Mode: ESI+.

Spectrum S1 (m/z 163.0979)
163.0978 999 (precursor) / 122.0715 997 (C6H8N3+ (loss of C2H3N)) / 136.0869 427 (C7H10N3+ (loss of HCN)) / 81.0453 357 (C4H5N2+ (loss of C4H6N2)) / 123.0793 345 (C6H9N3+•) / 82.0531 296
95.0609 163 (C5H7N2+ (loss of C3H4N2)) / 83.0609 136 (C4H7N2+ (loss of C4H4N2)) / 140.0818 132 / 97.0765 131 (C5H9N2+ (loss of C3H2N2))
Call: Composition C8H11N4+; not identified further. Observed at 422 s.

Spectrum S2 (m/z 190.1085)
149.0822 999 (C7H9N4+ (loss of C2H3N)) / 190.1085 247 (precursor) / 148.0868 177 (C8H10N3+ (loss of CH2N2)) / 110.0717 125 (C5H8N3+ (loss of C4H4N2)) / 107.0607 124 (C6H7N2+ (loss of C3H5N3)) / 108.0562 107 (C5H6N3+ (loss of C4H6N2))
173.0822 97 (C9H9N4+ (loss of NH3)) / 124.0872 86 (C6H10N3+ (loss of C3H2N2)) / 80.0501 85 (C5H6N+) / 109.0764 81 (C6H9N2+ (loss of C3H3N3))
Call: Composition C9H12N5+; not identified further. Observed at 423 s.

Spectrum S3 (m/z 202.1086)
161.0821 999 (C8H9N4+ (loss of C2H3N)) / 202.1087 281 (precursor) / 120.0558 168 (C6H6N3+ (loss of C4H6N2)) / 179.0926 110 / 162.0868 95 / 134.0714 59 (C7H8N3+ (loss of C3H4N2))
93.0451 49 (C5H5N2+) / 122.0716 44 (C6H8N3+ (loss of C4H4N2)) / 175.0978 42 (C9H11N4+ (loss of HCN)) / 79.0296 39
Call: Composition C10H12N5+; not identified further. Observed at 425 s.

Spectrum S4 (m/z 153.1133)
112.0873 999 (C5H10N3+ (loss of C2H3N)) / 153.1133 453 (precursor) / 111.0918 395 (C6H11N2+ (loss of CH2N2)) / 111.0797 369 / 136.0869 316 (C7H10N3+ (loss of NH3)) / 110.0716 230 (C5H8N3+ (loss of C2H5N))
95.0608 202 (C5H7N2+ (loss of C2H6N2)) / 109.0764 102 (C6H9N2+ (loss of CH4N2)) / 85.0766 92 (C4H9N2+ (loss of C3H4N2)) / 97.0764 78 (C5H9N2+ (loss of C2H4N2))
Call: Composition C7H13N4+; not identified further. Observed at 425 s.

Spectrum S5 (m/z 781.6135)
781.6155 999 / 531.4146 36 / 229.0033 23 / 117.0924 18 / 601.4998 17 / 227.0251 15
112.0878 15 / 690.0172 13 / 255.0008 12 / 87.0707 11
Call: Not annotated. Observed at 427 s.

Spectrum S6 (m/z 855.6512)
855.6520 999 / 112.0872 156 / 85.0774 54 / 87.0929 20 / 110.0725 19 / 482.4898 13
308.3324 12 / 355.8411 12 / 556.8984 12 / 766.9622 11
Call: Unassigned. Observed at 431 s.

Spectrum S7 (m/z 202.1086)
161.0821 999 (C8H9N4+ (loss of C2H3N)) / 202.1086 253 (precursor) / 120.0559 155 (C6H6N3+ (loss of C4H6N2)) / 179.0926 111 / 162.0884 89 / 134.0713 56 (C7H8N3+ (loss of C3H4N2))
93.0452 56 (C5H5N2+) / 79.0297 47 (C4H3N2+) / 121.0643 44 / 163.0979 42 (C8H11N4+ (loss of C2HN))
Call: Composition C10H12N5+; not identified further. Observed at 431 s.

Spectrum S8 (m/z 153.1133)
112.0874 999 (C5H10N3+ (loss of C2H3N)) / 153.1134 469 (precursor) / 111.0919 426 (C6H11N2+ (loss of CH2N2)) / 111.0799 340 / 136.0870 307 (C7H10N3+ (loss of NH3)) / 110.0717 222 (C5H8N3+ (loss of C2H5N))
95.0609 196 (C5H7N2+ (loss of C2H6N2)) / 85.0766 105 (C4H9N2+ (loss of C3H4N2)) / 109.0764 97 (C6H9N2+ (loss of CH4N2)) / 97.0765 82 (C5H9N2+ (loss of C2H4N2))
Call: Composition C7H13N4+; not identified further. Observed at 432 s.

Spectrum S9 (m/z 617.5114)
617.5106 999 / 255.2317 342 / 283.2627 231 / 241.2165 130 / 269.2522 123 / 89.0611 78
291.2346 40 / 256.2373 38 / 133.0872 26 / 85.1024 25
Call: Unknown. Observed at 433 s.

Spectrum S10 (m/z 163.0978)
122.0715 999 (C6H8N3+ (loss of C2H3N)) / 163.0977 976 (precursor) / 136.0869 404 (C7H10N3+ (loss of HCN)) / 81.0453 358 (C4H5N2+ (loss of C4H6N2)) / 123.0792 338 (C6H9N3+•) / 82.0531 304
95.0608 147 (C5H7N2+ (loss of C3H4N2)) / 83.0609 146 (C4H7N2+ (loss of C4H4N2)) / 140.0818 130 / 97.0765 119 (C5H9N2+ (loss of C3H2N2))
Call: Composition C8H11N4+; not identified further. Observed at 435 s.

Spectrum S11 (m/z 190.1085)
149.0821 999 (C7H9N4+ (loss of C2H3N)) / 190.1085 231 (precursor) / 148.0867 182 (C8H10N3+ (loss of CH2N2)) / 110.0716 129 (C5H8N3+ (loss of C4H4N2)) / 107.0608 125 (C6H7N2+ (loss of C3H5N3)) / 108.0561 114 (C5H6N3+ (loss of C4H6N2))
124.0872 100 (C6H10N3+ (loss of C3H2N2)) / 80.0501 94 (C5H6N+) / 173.0822 91 (C9H9N4+ (loss of NH3)) / 150.0883 85
Call: Composition C9H12N5+; not identified further. Observed at 435 s.

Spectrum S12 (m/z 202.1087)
161.0821 999 (C8H9N4+ (loss of C2H3N)) / 202.1087 289 (precursor) / 120.0558 172 (C6H6N3+ (loss of C4H6N2)) / 179.0927 107 / 162.0865 101 / 134.0713 76 (C7H8N3+ (loss of C3H4N2))
93.0452 60 (C5H5N2+) / 79.0297 52 (C4H3N2+) / 122.0718 48 (C6H8N3+ (loss of C4H4N2)) / 163.0974 46
Call: Composition C10H12N5+; not identified further. Observed at 437 s.

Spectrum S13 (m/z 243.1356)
202.1087 999 (C10H12N5+ (loss of C2H3N)) / 161.0821 793 (C8H9N4+ (loss of C4H6N2)) / 220.1193 579 / 243.1358 363 (precursor) / 179.0927 261 / 226.1836 136
120.0562 94 (C6H6N3+) / 203.1151 84 / 221.1249 78 / 178.9622 78
Call: Composition C12H15N6+; not identified further. This ion alone may not settle the call. Observed at 437 s.

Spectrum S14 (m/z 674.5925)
299.2585 999 (C18H35O3+) / 341.3039 992 / 283.2631 873 / 95.0860 819 (C7H11+) / 639.5537 663 / 109.1015 519 (C8H13+)
81.0705 514 (C6H9+) / 83.0861 427 (C6H11+) / 97.1019 372 (C7H13+) / 640.5546 358 (C38H74NO6+ (loss of CH6O))
Call: Composition C39H80NO7+; not identified further. Observed at 438 s.

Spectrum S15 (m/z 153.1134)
112.0873 999 (C5H10N3+ (loss of C2H3N)) / 153.1133 500 (precursor) / 111.0919 417 (C6H11N2+ (loss of CH2N2)) / 136.0869 310 (C7H10N3+ (loss of NH3)) / 111.0799 282 / 110.0716 228 (C5H8N3+ (loss of C2H5N))
95.0608 199 (C5H7N2+ (loss of C2H6N2)) / 109.0764 111 (C6H9N2+ (loss of CH4N2)) / 85.0766 108 (C4H9N2+ (loss of C3H4N2)) / 97.0764 76 (C5H9N2+ (loss of C2H4N2))
Call: Composition C7H13N4+; not identified further. Observed at 439 s.

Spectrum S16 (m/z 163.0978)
122.0715 999 (C6H8N3+ (loss of C2H3N)) / 163.0977 997 (precursor) / 136.0869 386 (C7H10N3+ (loss of HCN)) / 81.0453 384 (C4H5N2+ (loss of C4H6N2)) / 123.0792 368 (C6H9N3+•) / 82.0531 321
83.0609 152 (C4H7N2+ (loss of C4H4N2)) / 95.0609 142 (C5H7N2+ (loss of C3H4N2)) / 124.0869 122 (C6H10N3+ (loss of C2HN)) / 140.0818 122
Call: Composition C8H11N4+; not identified further. Observed at 441 s.

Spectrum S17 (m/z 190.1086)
149.0821 999 (C7H9N4+ (loss of C2H3N)) / 190.1086 197 (precursor) / 148.0867 184 (C8H10N3+ (loss of CH2N2)) / 107.0607 138 (C6H7N2+ (loss of C3H5N3)) / 110.0716 107 (C5H8N3+ (loss of C4H4N2)) / 108.0562 99 (C5H6N3+ (loss of C4H6N2))
124.0872 94 (C6H10N3+ (loss of C3H2N2)) / 80.0500 90 (C5H6N+) / 150.0882 87 / 173.0820 85 (C9H9N4+ (loss of NH3))
Call: Composition C9H12N5+; not identified further. Observed at 441 s.

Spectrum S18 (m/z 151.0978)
111.0795 999 / 151.0977 862 (precursor) / 110.0716 696 (C5H8N3+ (loss of C2H3N)) / 112.0875 333 (C5H10N3+ (loss of C2HN)) / 111.0914 241 (C6H11N2+ (loss of CN2)) / 124.0871 217 (C6H10N3+ (loss of HCN))
88.0048 190 / 109.0764 183 (C6H9N2+ (loss of CH2N2)) / 134.0713 119 (C7H8N3+ (loss of NH3)) / 136.0869 113
Call: Composition C7H11N4+; not identified further. Observed at 443 s.

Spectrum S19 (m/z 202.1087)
161.0822 999 (C8H9N4+ (loss of C2H3N)) / 202.1088 260 (precursor) / 120.0558 165 (C6H6N3+ (loss of C4H6N2)) / 179.0926 106 / 162.0868 94 / 134.0714 60 (C7H8N3+ (loss of C3H4N2))
93.0452 60 (C5H5N2+) / 79.0297 47 (C4H3N2+) / 163.0978 44 (C8H11N4+ (loss of C2HN)) / 122.0715 42 (C6H8N3+ (loss of C4H4N2))
Call: Composition C10H12N5+; not identified further. Observed at 443 s.

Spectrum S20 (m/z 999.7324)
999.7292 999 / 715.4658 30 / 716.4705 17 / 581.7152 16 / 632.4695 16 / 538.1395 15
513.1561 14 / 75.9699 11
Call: No annotation. Observed at 443 s.

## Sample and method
Sample origin: Homo sapiens
Mass spectrometer: Q Exactive
Preparation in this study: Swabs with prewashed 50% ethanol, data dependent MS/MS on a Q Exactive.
Sample: material: skin or object surface swab; extract: 50% ethanol swab
Project: MS Group 4 Person 4.1 through 4.4
MassIVE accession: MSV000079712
